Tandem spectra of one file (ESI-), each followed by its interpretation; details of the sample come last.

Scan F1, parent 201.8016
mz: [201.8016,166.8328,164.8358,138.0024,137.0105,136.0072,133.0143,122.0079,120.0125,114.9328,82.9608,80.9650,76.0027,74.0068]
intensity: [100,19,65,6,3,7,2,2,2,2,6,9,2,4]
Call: No annotation. Observed at 0.9 min. Energy setting: 30.

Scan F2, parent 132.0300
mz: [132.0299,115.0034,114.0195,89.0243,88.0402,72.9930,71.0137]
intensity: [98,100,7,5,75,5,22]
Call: Best structure, with high confidence: Aspartic acid, NC(CC(=O)O)C(=O)O (C4H7NO4, [M-H]-). Observed at 0.8 min. Energy setting: 30.
Chance of each structure for C4H7NO4 [M-H]-: 0.95 Aspartic acid, NC(CC(=O)O)C(=O)O; 0.05 none of these
Annotated peaks: m/z 71.0137 C3H3O2- loss of CH3NO2; m/z 72.9930 C2HO3- loss of C2H5NO; m/z 88.0402 C3H6NO2- loss of CO2; m/z 89.0243 C3H5O3- loss of HNCO; m/z 114.0195 C4H4NO3- loss of H2O; m/z 115.0034 C4H3O4- loss of NH3; m/z 132.0299 C4H6NO4- (precursor)

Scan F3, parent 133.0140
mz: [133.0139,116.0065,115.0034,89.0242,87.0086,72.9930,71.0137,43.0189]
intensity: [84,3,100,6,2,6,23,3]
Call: Malic acid, C4H6O5, [M-H]-, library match (level 2). SMILES C(=O)(O)CC(O)C(=O)O. Observed at 0.8 min. Energy setting: 30.
Annotated peaks: m/z 43.0189 C2H3O- loss of C2H2O4; m/z 71.0137 C3H3O2- loss of CH2O3; m/z 72.9930 C2HO3- loss of C2H4O2; m/z 87.0086 C3H3O3- loss of CH2O2; m/z 89.0242 C3H5O3- loss of CO2; m/z 115.0034 C4H3O4- loss of H2O; m/z 133.0139 C4H5O5- (precursor)

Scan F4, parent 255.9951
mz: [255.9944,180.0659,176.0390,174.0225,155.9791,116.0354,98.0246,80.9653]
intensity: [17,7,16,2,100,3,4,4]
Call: Ion C6H10NO6S2-, likely [M-H]- of C6H11NO6S2; structure open. Observed at 1.0 min. Energy setting: 30.
Chance of each structure for C6H11NO6S2 [M-H]-: 0.23 O=C(O)CCC(=O)NCCSS(=O)(=O)O (in silico); 0.77 none of these
Annotated peaks: m/z 98.0246 C4H4NO2-; m/z 155.9791 C2H6NO3S2-; m/z 176.0390 C6H10NO3S- loss of SO3; m/z 255.9944 C6H10NO6S2- (precursor)

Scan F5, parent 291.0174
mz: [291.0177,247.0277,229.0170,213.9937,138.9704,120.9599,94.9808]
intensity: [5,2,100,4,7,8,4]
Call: Ion C10H11O8S-, likely [M-H]- of C10H12O8S; structure open. Observed at 1.0 min. Energy setting: 30.
Chance of each structure for C10H12O8S [M-H]-: 0.20 COc1cc(C(O)C(C(=O)O)S(=O)(=O)O)ccc1O (in silico); 0.80 none of these
Annotated peaks: m/z 94.9808 CH3O3S-; m/z 120.9599 C2HO4S-; m/z 138.9704 C2H3O5S-; m/z 229.0170 C9H9O5S- loss of CH2O3; m/z 291.0177 C10H11O8S- (precursor)

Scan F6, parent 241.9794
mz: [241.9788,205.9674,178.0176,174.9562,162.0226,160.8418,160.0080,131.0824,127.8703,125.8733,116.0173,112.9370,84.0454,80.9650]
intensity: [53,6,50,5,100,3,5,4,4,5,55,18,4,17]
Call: Ion C5H8NO6S2-, likely [M-H]- of C5H9NO6S2; structure open. Class: Carboxylic acids and derivatives. Observed at 0.9 min. Energy setting: 30.
Chance of each structure for C5H9NO6S2 [M-H]-: 0.22 CC(=O)NC(CSS(=O)(=O)O)C(=O)O (in silico); 0.78 none of these
Annotated peaks: m/z 80.9650 HO3S-; m/z 84.0454 C4H6NO-; m/z 112.9370 HO3S2-; m/z 116.0173 C4H6NOS-; m/z 160.0080 C5H6NO3S- loss of H2O3S; m/z 162.0226 C5H8NO3S- loss of SO3; m/z 178.0176 C5H8NO4S- loss of O2S; m/z 241.9788 C5H8NO6S2- (precursor)

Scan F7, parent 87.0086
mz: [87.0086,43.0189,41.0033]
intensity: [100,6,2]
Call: Ion formula C3H3O3-; adduct and structure open. Observed at 0.9 min. Energy setting: 30.
Annotated peaks: m/z 41.0033 C2HO- loss of CH2O2; m/z 43.0189 C2H3O- loss of CO2; m/z 87.0086 C3H3O3- (precursor)

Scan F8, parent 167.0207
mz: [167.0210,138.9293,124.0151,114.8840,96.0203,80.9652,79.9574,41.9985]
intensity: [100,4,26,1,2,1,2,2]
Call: Best structure, with high confidence: Uric acid, O=c1[nH]c(=O)c2[nH]c(O)nc2[nH]1 (C5H4N4O3, [M-H]-). Observed at 1.0 min. Energy setting: 30.
Chance of each structure for C5H4N4O3 [M-H]-: 0.92 Uric acid, O=c1[nH]c(=O)c2[nH]c(O)nc2[nH]1; 0.08 none of these
Annotated peaks: m/z 41.9985 CNO- cyanate; m/z 96.0203 C3H2N3O- loss of C2HNO2; m/z 124.0151 C4H2N3O2- loss of HNCO; m/z 167.0210 C5H3N4O3- (precursor)

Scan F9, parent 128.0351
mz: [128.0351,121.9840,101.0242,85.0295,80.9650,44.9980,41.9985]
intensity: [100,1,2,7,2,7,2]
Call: Ion formula C5H6NO3-; adduct and structure open. Observed at 0.8 min. Energy setting: 30.
Annotated peaks: m/z 41.9985 CNO- loss of C4H6O2; m/z 44.9980 CHO2- loss of C4H5NO; m/z 85.0295 C4H5O2- loss of HNCO; m/z 101.0242 C4H5O3- loss of HCN; m/z 128.0351 C5H6NO3- (precursor)

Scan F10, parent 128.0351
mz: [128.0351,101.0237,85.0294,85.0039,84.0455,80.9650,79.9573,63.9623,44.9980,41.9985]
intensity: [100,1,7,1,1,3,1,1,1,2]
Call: Ion formula C5H6NO3-; adduct and structure open. May be an in-source fragment. Observed at 1.0 min. Energy setting: 30.
Annotated peaks: m/z 41.9985 CNO- loss of C4H6O2; m/z 44.9980 CHO2- loss of C4H5NO; m/z 84.0455 C4H6NO- loss of CO2; m/z 85.0294 C4H5O2- loss of HNCO; m/z 101.0237 C4H5O3- loss of HCN; m/z 128.0351 C5H6NO3- (precursor)

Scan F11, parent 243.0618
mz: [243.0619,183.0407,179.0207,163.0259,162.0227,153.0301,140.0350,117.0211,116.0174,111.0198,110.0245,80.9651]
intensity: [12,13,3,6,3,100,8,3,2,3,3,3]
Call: [M-H]- of Pseudouridine (C9H12N2O6); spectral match. OCC1OC(c2c[nH]c(=O)[nH]c2=O)C(O)C1O. Observed at 0.9 min. Energy setting: 30.
Annotated peaks: m/z 110.0245 C5H4NO2-; m/z 111.0198 C4H3N2O2- from *c1c[nH]c(=O)[nH]c1=O; m/z 140.0350 C6H6NO3-; m/z 153.0301 C6H5N2O3- loss of C3H6O3; m/z 183.0407 C7H7N2O4- loss of C2H4O2; m/z 243.0619 C9H11N2O6- (precursor)

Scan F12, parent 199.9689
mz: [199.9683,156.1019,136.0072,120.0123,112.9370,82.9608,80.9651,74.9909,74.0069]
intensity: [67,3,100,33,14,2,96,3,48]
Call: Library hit: Cysteine-S-sulfate; C3H7NO5S2; [M-H]-; NC(CSS(=O)(=O)O)C(=O)O. Observed at 1.0 min. Energy setting: 30.
Annotated peaks: m/z 74.0069 C2H4NS-; m/z 80.9651 HO3S-; m/z 112.9370 HO3S2- loss of C3H5NO2; m/z 120.0123 C3H6NO2S- loss of SO3; m/z 136.0072 C3H6NO3S- loss of O2S; m/z 199.9683 C3H6NO5S2- (precursor)

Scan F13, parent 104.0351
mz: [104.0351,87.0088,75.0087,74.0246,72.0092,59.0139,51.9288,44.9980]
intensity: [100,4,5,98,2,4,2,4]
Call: Ion formula C3H6NO3-; adduct and structure open. Class: Carboxylic acids and derivatives. Observed at 0.9 min. Energy setting: 30.
Annotated peaks: m/z 74.0246 C2H4NO2- loss of CH2O; m/z 75.0087 C2H3O3- loss of CH3N; m/z 87.0088 C3H3O3- loss of NH3; m/z 104.0351 C3H6NO3- (precursor)

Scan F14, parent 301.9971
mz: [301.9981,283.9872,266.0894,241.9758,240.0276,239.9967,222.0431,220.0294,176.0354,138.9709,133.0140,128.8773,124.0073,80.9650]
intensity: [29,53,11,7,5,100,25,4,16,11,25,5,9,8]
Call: Ion C10H8NO8S-, likely [M-H]- of C10H9NO8S; structure open. Observed at 0.9 min. Energy setting: 30.
Chance of each structure for C10H9NO8S [M-H]-: 0.17 O=C(O)CC1(O)C(=O)Nc2ccc(OS(=O)(=O)O)cc21 (in silico); 0.83 none of these
Annotated peaks: m/z 80.9650 HO3S-; m/z 133.0140 C4H5O5-; m/z 138.9709 C2H3O5S-; m/z 176.0354 C9H6NO3-; m/z 239.9967 C9H6NO5S- loss of CH2O3; m/z 283.9872 C10H6NO7S- loss of H2O; m/z 301.9981 C10H8NO8S- (precursor)

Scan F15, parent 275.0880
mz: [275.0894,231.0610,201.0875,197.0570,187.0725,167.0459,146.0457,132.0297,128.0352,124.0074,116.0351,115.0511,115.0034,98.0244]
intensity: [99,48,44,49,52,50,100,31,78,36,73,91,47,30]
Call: Ion formula C10H15N2O7-; adduct and structure open. Observed at 1.0 min. Energy setting: 30.
Annotated peaks: m/z 98.0244 C4H4NO2-; m/z 115.0034 C4H3O4-; m/z 115.0511 C4H7N2O2-; m/z 116.0351 C4H6NO3-; m/z 128.0352 C5H6NO3-; m/z 132.0297 C4H6NO4-; m/z 146.0457 C5H8NO4-; m/z 167.0459 C7H7N2O3-; m/z 187.0725 C7H11N2O4- loss of C3H4O3; m/z 197.0570 C8H9N2O4- loss of C2H6O3; m/z 201.0875 C8H13N2O4- loss of C2H2O3; m/z 231.0610 C8H11N2O6- loss of C2H4O; m/z 275.0894 C10H15N2O7- (precursor)

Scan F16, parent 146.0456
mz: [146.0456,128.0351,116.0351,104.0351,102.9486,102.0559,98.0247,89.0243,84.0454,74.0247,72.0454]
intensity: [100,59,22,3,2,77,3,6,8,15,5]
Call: Ion formula C5H8NO4-; adduct and structure open. Observed at 0.8 min. Energy setting: 30.
Annotated peaks: m/z 72.0454 C3H6NO- loss of C2H2O3; m/z 74.0247 C2H4NO2- loss of C3H4O2; m/z 84.0454 C4H6NO- loss of CH2O3; m/z 89.0243 C3H5O3- loss of C2H3NO; m/z 102.0559 C4H8NO2- loss of CO2; m/z 104.0351 C3H6NO3- loss of C2H2O; m/z 116.0351 C4H6NO3- loss of CH2O; m/z 128.0351 C5H6NO3- loss of H2O; m/z 146.0456 C5H8NO4- (precursor)

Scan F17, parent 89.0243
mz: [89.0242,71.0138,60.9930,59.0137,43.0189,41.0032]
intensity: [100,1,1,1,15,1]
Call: Ion formula C3H5O3-; adduct and structure open. May be an in-source fragment. Observed at 1.0 min. Energy setting: 30.
Annotated peaks: m/z 41.0032 C2HO- loss of CH4O2; m/z 43.0189 C2H3O- loss of CH2O2; m/z 59.0137 C2H3O2- loss of CH2O; m/z 60.9930 CHO3- loss of C2H4; m/z 71.0138 C3H3O2- loss of H2O; m/z 89.0242 C3H5O3- (precursor)

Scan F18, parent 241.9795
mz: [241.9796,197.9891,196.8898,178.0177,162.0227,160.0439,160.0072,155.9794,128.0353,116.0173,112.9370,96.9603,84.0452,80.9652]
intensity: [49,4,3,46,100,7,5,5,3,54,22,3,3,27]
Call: Ion formula C5H8NO6S2-; adduct and structure open. Observed at 1.0 min. Energy setting: 30.
Annotated peaks: m/z 80.9652 HO3S-; m/z 112.9370 HO3S2-; m/z 116.0173 C4H6NOS-; m/z 155.9794 C2H6NO3S2- loss of C3H2O3; m/z 160.0072 C5H6NO3S- loss of H2O3S; m/z 162.0227 C5H8NO3S- loss of SO3; m/z 178.0177 C5H8NO4S- loss of O2S; m/z 197.9891 C4H8NO4S2- loss of CO2; m/z 241.9796 C5H8NO6S2- (precursor)

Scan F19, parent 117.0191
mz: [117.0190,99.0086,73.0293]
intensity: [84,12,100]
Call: Ion C4H5O4-, likely [M-H]- of C4H6O4; structure open. Observed at 1.0 min. Energy setting: 30.
Chance of each structure for C4H6O4 [M-H]-: 0.36 Succinic acid, O=C(O)CCC(=O)O; 0.64 none of these
Annotated peaks: m/z 73.0293 C3H5O2- loss of CO2; m/z 99.0086 C4H3O3- loss of H2O; m/z 117.0190 C4H5O4- (precursor)

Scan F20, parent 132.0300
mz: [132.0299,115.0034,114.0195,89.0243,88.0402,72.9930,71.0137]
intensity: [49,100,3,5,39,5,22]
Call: Best structure, with high confidence: Aspartic acid, NC(CC(=O)O)C(=O)O (C4H7NO4, [M-H]-). Observed at 0.9 min. Energy setting: 30.
Chance of each structure for C4H7NO4 [M-H]-: 0.95 Aspartic acid, NC(CC(=O)O)C(=O)O; 0.05 none of these
Annotated peaks: m/z 71.0137 C3H3O2- loss of CH3NO2; m/z 72.9930 C2HO3- loss of C2H5NO; m/z 88.0402 C3H6NO2- loss of CO2; m/z 89.0243 C3H5O3- loss of HNCO; m/z 115.0034 C4H3O4- loss of NH3; m/z 132.0299 C4H6NO4- (precursor)

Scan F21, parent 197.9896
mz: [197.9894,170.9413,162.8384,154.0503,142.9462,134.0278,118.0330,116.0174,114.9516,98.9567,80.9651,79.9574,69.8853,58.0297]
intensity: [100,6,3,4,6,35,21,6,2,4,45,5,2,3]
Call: Ion C4H8NO4S2-, likely [M-H]- of C4H9NO4S2; structure open. Observed at 1.0 min. Energy setting: 30.
Chance of each structure for C4H9NO4S2 [M-H]-: 0.20 1-oxo-1-(2-sulfosulfanylethylamino)ethane, CC(=O)NCCSS(=O)(=O)O (in silico); 0.80 none of these
Annotated peaks: m/z 58.0297 C2H4NO-; m/z 80.9651 HO3S-; m/z 116.0174 C4H6NOS- loss of H2O3S; m/z 118.0330 C4H8NOS- loss of SO3; m/z 134.0278 C4H8NO2S- loss of O2S; m/z 197.9894 C4H8NO4S2- (precursor)

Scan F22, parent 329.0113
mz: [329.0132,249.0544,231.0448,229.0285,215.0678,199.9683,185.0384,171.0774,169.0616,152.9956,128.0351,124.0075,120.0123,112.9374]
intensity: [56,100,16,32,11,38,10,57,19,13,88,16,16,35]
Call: Ion C8H13N2O8S2-, likely [M-H]- of C8H14N2O8S2; structure open. Observed at 0.9 min. Energy setting: 30.
Chance of each structure for C8H14N2O8S2 [M-H]-: 0.22 NC(CCC(=O)NC(CSS(=O)(=O)O)C(=O)O)C(=O)O (in silico); 0.03 NC(CSS(=O)(=O)O)C(=O)NC(CCC(=O)O)C(=O)O; 0.75 none of these
Annotated peaks: m/z 112.9374 HO3S2-; m/z 120.0123 C3H6NO2S-; m/z 124.0075 C2H6NO3S-; m/z 128.0351 C5H6NO3-; m/z 169.0616 C7H9N2O3-; m/z 171.0774 C7H11N2O3-; m/z 185.0384 C7H9N2O2S-; m/z 199.9683 C3H6NO5S2-; m/z 215.0678 C8H11N2O5-; m/z 229.0285 C8H9N2O4S- loss of H4O4S; m/z 231.0448 C8H11N2O4S- loss of H2O4S; m/z 249.0544 C8H13N2O5S- loss of SO3; m/z 329.0132 C8H13N2O8S2- (precursor)

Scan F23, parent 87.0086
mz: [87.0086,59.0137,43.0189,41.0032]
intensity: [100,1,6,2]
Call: Ion formula C3H3O3-; adduct and structure open. Observed at 1.0 min. Energy setting: 30.
Annotated peaks: m/z 41.0032 C2HO- loss of CH2O2; m/z 43.0189 C2H3O- loss of CO2; m/z 59.0137 C2H3O2- loss of CO; m/z 87.0086 C3H3O3- (precursor)

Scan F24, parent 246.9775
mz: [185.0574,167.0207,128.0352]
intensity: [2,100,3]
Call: Ion formula C5H3N4O6S-; adduct and structure open. Observed at 0.8 min. Energy setting: 30.
Annotated peaks: m/z 167.0207 C5H3N4O3- loss of SO3

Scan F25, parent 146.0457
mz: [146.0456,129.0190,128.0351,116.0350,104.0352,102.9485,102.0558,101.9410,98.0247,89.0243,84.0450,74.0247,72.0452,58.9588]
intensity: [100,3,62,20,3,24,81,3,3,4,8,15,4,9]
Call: Ion formula C5H8NO4-; adduct and structure open. May be an in-source fragment. Observed at 1.0 min. Energy setting: 30.
Annotated peaks: m/z 72.0452 C3H6NO- loss of C2H2O3; m/z 74.0247 C2H4NO2- loss of C3H4O2; m/z 84.0450 C4H6NO- loss of CH2O3; m/z 89.0243 C3H5O3- loss of C2H3NO; m/z 102.0558 C4H8NO2- loss of CO2; m/z 116.0350 C4H6NO3- loss of CH2O; m/z 128.0351 C5H6NO3- loss of H2O; m/z 146.0456 C5H8NO4- (precursor)

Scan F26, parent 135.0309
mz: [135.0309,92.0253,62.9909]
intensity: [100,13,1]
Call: Ion formula C5H3N4O-; adduct and structure open. Observed at 1.0 min. Energy setting: 30.
Annotated peaks: m/z 92.0253 C4H2N3- loss of HNCO; m/z 135.0309 C5H3N4O- (precursor)

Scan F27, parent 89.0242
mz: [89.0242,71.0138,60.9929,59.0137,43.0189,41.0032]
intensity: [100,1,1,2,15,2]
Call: Ion formula C3H5O3-; adduct and structure open. Observed at 0.9 min. Energy setting: 30.
Annotated peaks: m/z 41.0032 C2HO- loss of CH4O2; m/z 43.0189 C2H3O- loss of CH2O2; m/z 59.0137 C2H3O2- loss of CH2O; m/z 60.9929 CHO3- loss of C2H4; m/z 71.0138 C3H3O2- loss of H2O; m/z 89.0242 C3H5O3- (precursor)

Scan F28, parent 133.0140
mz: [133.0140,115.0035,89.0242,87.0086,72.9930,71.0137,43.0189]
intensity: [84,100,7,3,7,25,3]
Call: Putatively Malic acid (C4H6O5, [M-H]-): O=C(O)CC(O)C(=O)O. Observed at 0.9 min. Energy setting: 30.
Annotated peaks: m/z 43.0189 C2H3O- loss of C2H2O4; m/z 71.0137 C3H3O2- loss of CH2O3; m/z 72.9930 C2HO3- loss of C2H4O2; m/z 87.0086 C3H3O3- loss of CH2O2; m/z 89.0242 C3H5O3- loss of CO2; m/z 115.0035 C4H3O4- loss of H2O; m/z 133.0140 C4H5O5- (precursor)

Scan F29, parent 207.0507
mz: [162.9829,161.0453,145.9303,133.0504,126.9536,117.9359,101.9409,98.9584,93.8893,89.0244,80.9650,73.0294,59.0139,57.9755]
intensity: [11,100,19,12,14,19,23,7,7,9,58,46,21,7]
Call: Ion formula C7H11O7-; adduct and structure open. Observed at 1.0 min. Energy setting: 30.
Annotated peaks: m/z 59.0139 C2H3O2-; m/z 73.0294 C3H5O2-; m/z 89.0244 C3H5O3-; m/z 133.0504 C5H9O4- loss of C2H2O3; m/z 161.0453 C6H9O5- loss of CH2O2

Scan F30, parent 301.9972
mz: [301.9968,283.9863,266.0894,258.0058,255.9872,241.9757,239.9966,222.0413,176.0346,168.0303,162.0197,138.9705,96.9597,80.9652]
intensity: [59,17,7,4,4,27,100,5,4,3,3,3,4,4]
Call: Ion formula C10H8NO8S-; adduct and structure open. Observed at 1.0 min. Energy setting: 30.
Annotated peaks: m/z 80.9652 HO3S-; m/z 96.9597 HO4S-; m/z 176.0346 C9H6NO3-; m/z 222.0413 C10H8NO5- loss of SO3; m/z 239.9966 C9H6NO5S- loss of CH2O3; m/z 283.9863 C10H6NO7S- loss of H2O; m/z 301.9968 C10H8NO8S- (precursor)

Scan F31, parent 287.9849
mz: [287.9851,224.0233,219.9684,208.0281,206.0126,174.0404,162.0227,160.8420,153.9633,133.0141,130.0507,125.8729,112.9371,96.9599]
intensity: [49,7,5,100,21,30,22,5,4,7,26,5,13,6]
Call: Ion formula probably C6H10NO8S2-. Observed at 0.9 min. Energy setting: 30.
Annotated peaks: m/z 96.9599 HO4S-; m/z 112.9371 HO3S2-; m/z 130.0507 C5H8NO3-; m/z 162.0227 C5H8NO3S-; m/z 174.0404 C6H8NO5-; m/z 206.0126 C6H8NO5S- loss of H2O3S; m/z 208.0281 C6H10NO5S- loss of SO3; m/z 224.0233 C6H10NO6S- loss of O2S; m/z 287.9851 C6H10NO8S2- (precursor)

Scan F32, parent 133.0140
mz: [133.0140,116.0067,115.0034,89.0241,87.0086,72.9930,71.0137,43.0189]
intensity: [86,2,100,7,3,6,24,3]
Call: [M-H]-, C4H6O5, O=C(O)CC(O)C(=O)O, Malic acid [level 2]. Observed at 1.0 min. Energy setting: 30.
Annotated peaks: m/z 43.0189 C2H3O- loss of C2H2O4; m/z 71.0137 C3H3O2- loss of CH2O3; m/z 72.9930 C2HO3- loss of C2H4O2; m/z 87.0086 C3H3O3- loss of CH2O2; m/z 89.0241 C3H5O3- loss of CO2; m/z 115.0034 C4H3O4- loss of H2O; m/z 133.0140 C4H5O5- (precursor)

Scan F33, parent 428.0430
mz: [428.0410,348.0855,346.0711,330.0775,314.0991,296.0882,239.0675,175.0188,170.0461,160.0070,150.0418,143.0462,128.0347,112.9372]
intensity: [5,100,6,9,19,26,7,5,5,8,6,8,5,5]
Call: Ion C12H18N3O10S2-, likely [M-H]- of C12H19N3O10S2; structure open. Observed at 1.0 min. Energy setting: 30.
Chance of each structure for C12H19N3O10S2 [M-H]-: 0.22 CC(=O)NC(CCC(=O)NC(CSS(=O)(=O)O)C(=O)NCC(=O)O)C(=O)O (in silico); 0.78 none of these
Annotated peaks: m/z 112.9372 HO3S2-; m/z 128.0347 C5H6NO3-; m/z 143.0462 C5H7N2O3-; m/z 150.0418 C5H12NS2-; m/z 160.0070 C5H6NO3S-; m/z 170.0461 C7H8NO4-; m/z 175.0188 C5H7N2O3S-; m/z 314.0991 C12H16N3O7-; m/z 346.0711 C12H16N3O7S- loss of H2O3S; m/z 348.0855 C12H18N3O7S- loss of SO3; m/z 428.0410 C12H18N3O10S2- (precursor)

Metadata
Organism: Mus musculus
Mass spectrometer: Thermo Orbitrap Exploris 120
Study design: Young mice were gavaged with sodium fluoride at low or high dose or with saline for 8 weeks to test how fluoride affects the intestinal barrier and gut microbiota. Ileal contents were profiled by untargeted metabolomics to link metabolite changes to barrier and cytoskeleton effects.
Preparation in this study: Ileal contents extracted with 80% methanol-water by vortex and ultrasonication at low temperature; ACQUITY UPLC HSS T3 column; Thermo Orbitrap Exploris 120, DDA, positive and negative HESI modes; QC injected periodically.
Material: ileal contents
Extract: 80% methanol-water
Treatment: sodium fluoride (gavage)
Time: 8 weeks
Strain: C57BL/6J
Dose: 12 mg/kg
Study: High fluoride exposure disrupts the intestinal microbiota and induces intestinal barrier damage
